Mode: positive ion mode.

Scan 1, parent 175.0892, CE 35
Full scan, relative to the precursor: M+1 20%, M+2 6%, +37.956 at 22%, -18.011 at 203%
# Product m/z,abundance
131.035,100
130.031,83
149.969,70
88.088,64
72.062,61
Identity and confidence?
Unassigned. Elutes at 553 s.

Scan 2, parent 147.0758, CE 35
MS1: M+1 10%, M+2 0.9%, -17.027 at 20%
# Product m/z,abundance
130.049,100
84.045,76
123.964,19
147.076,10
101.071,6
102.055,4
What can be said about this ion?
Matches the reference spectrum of Glutamine. Formula C5H10N2O3, ion [M+H]+, structure N=C(O)CCC(N)C(=O)O. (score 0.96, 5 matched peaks). Elutes at 540 s.
Assigned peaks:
m/z 147.076 C5H11N2O3+ (precursor)
m/z 130.049 C5H8NO3+ (NH3 lost)
m/z 102.055 C4H8NO2+ (CH3NO lost)
m/z 101.071 C4H9N2O+ (CH2O2 lost)
m/z 84.045 C4H6NO+ (CH5NO2 lost)

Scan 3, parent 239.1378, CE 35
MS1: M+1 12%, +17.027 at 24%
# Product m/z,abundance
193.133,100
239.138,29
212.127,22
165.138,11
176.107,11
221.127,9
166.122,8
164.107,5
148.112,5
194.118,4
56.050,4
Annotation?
The ion is C12H19N2O3+. Elutes at 565 s.
Assigned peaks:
m/z 239.138 C12H19N2O3+ (precursor)
m/z 221.127 C12H17N2O2+ (H2O lost)
m/z 212.127 C11H18NO3+ (HCN lost)
m/z 194.118 C11H16NO2+ (CH3NO lost)
m/z 193.133 C11H17N2O+ (CH2O2 lost)
m/z 176.107 C11H14NO+ (CH5NO2 lost)
m/z 166.122 C10H16NO+ (C2H3NO2 lost)
m/z 165.138 C10H17N2+ (C2H2O3 lost)
m/z 164.107 C10H14NO+ (C2H5NO2 lost)
m/z 148.112 C10H14N+ (C2H5NO3 lost)
Structure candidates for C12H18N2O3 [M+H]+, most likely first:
O=C(O)C1C2CNCC(C2)C2CCCC(=O)N21, p=0.04
2-amino-6-(2-formyl-5-methylpyrrol-1-yl)hexanoic acid, Cc1ccc(C=O)n1CCCCC(N)C(=O)O (in silico), p=0.04
O=C(O)C1CC2(CN1)CC1(CCCC1)NC2=O, p=0.03
something else, p=0.89

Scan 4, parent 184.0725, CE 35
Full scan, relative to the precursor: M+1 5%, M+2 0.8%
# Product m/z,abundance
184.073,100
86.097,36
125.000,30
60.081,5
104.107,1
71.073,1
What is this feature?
The ion is C5H15NO4P+. Elutes at 546 s.
Assigned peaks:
m/z 184.073 C5H15NO4P+ (precursor)
m/z 125.000 C2H6O4P+ (C3H9N lost)
m/z 86.097 C5H12N+ (H3PO4 lost)
m/z 60.081 C3H10N+

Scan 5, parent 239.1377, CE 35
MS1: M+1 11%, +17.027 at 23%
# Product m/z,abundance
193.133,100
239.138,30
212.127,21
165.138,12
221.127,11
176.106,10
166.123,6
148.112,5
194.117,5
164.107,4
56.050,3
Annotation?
The ion is C12H19N2O3+. Likely class: Carboxylic acids and derivatives. Elutes at 543 s.
Assigned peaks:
m/z 239.138 C12H19N2O3+ (precursor)
m/z 221.127 C12H17N2O2+ (H2O lost)
m/z 212.127 C11H18NO3+ (HCN lost)
m/z 194.117 C11H16NO2+ (CH3NO lost)
m/z 193.133 C11H17N2O+ (CH2O2 lost)
m/z 176.106 C11H14NO+ (CH5NO2 lost)
m/z 166.123 C10H16NO+ (C2H3NO2 lost)
m/z 165.138 C10H17N2+ (C2H2O3 lost)
m/z 164.107 C10H14NO+ (C2H5NO2 lost)
m/z 148.112 C10H14N+ (C2H5NO3 lost)
Structure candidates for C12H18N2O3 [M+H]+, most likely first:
O=C(O)C1C2CNCC(C2)C2CCCC(=O)N21, p=0.04
2-amino-6-(2-formyl-5-methylpyrrol-1-yl)hexanoic acid, Cc1ccc(C=O)n1CCCCC(N)C(=O)O (in silico), p=0.04
O=C(O)C1CC2(CN1)CC1(CCCC1)NC2=O, p=0.03
something else, p=0.89

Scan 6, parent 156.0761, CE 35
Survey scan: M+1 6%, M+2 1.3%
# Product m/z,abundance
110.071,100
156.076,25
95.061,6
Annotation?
[M+H]+ of C6H9N3O2: histidine, NC(Cc1c[nH]cn1)C(=O)O. Likely class: Carboxylic acids and derivatives. Elutes at 546 s.
Assigned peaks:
m/z 156.076 C6H10N3O2+ (precursor)
m/z 110.071 C5H8N3+ histidine immonium
m/z 95.061 C5H7N2+ (CH3NO2 lost)
Structure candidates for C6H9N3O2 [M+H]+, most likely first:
histidine, NC(Cc1c[nH]cn1)C(=O)O, p=0.91
something else, p=0.09

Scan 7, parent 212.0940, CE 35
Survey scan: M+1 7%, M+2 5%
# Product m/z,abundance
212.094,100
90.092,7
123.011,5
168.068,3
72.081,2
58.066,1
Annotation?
The ion is C7H18NO4S+. Elutes at 556 s.
Assigned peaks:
m/z 212.094 C7H18NO4S+ (precursor)
m/z 168.068 C5H14NO3S+ (C2H4O lost)
m/z 123.011 C3H7O3S+ (C4H11NO lost)
m/z 90.092 C4H12NO+
m/z 72.081 C4H10N+
m/z 58.066 C3H8N+

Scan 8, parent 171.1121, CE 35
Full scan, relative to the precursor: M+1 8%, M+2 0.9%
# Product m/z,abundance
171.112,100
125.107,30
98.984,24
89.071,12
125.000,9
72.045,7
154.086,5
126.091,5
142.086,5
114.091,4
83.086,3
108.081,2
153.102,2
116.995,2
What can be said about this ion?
The ion is C8H15N2O2+. Elutes at 559 s.
Assigned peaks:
m/z 171.112 C8H15N2O2+ (precursor)
m/z 154.086 C8H12NO2+ (NH3 lost)
m/z 153.102 C8H13N2O+ (H2O lost)
m/z 142.086 C7H12NO2+ (CH3N lost)
m/z 126.091 C7H12NO+ (CH3NO lost)
m/z 125.107 C7H13N2+ (CH2O2 lost)
m/z 114.091 C6H12NO+ (C2H3NO lost)
m/z 108.081 C7H10N+ (CH5NO2 lost)
m/z 89.071 C3H9N2O+ (C5H6O lost)
m/z 83.086 C6H11+ (C2H4N2O2 lost)
m/z 72.045 C3H6NO+ (C5H9NO lost)

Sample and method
Organism: Mus musculus
Acquired on: Thermo Q Exactive Orbitrap
Preparation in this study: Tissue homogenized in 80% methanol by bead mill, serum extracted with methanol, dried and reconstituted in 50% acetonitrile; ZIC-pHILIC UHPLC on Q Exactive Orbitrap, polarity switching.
Sample: genotype: wild type dam; time: embryonic day 10; treatment: 13C-glucose infusion of dam for 3 hours; health: normal pregnancy (euglycemic); material: fetal brain
Project: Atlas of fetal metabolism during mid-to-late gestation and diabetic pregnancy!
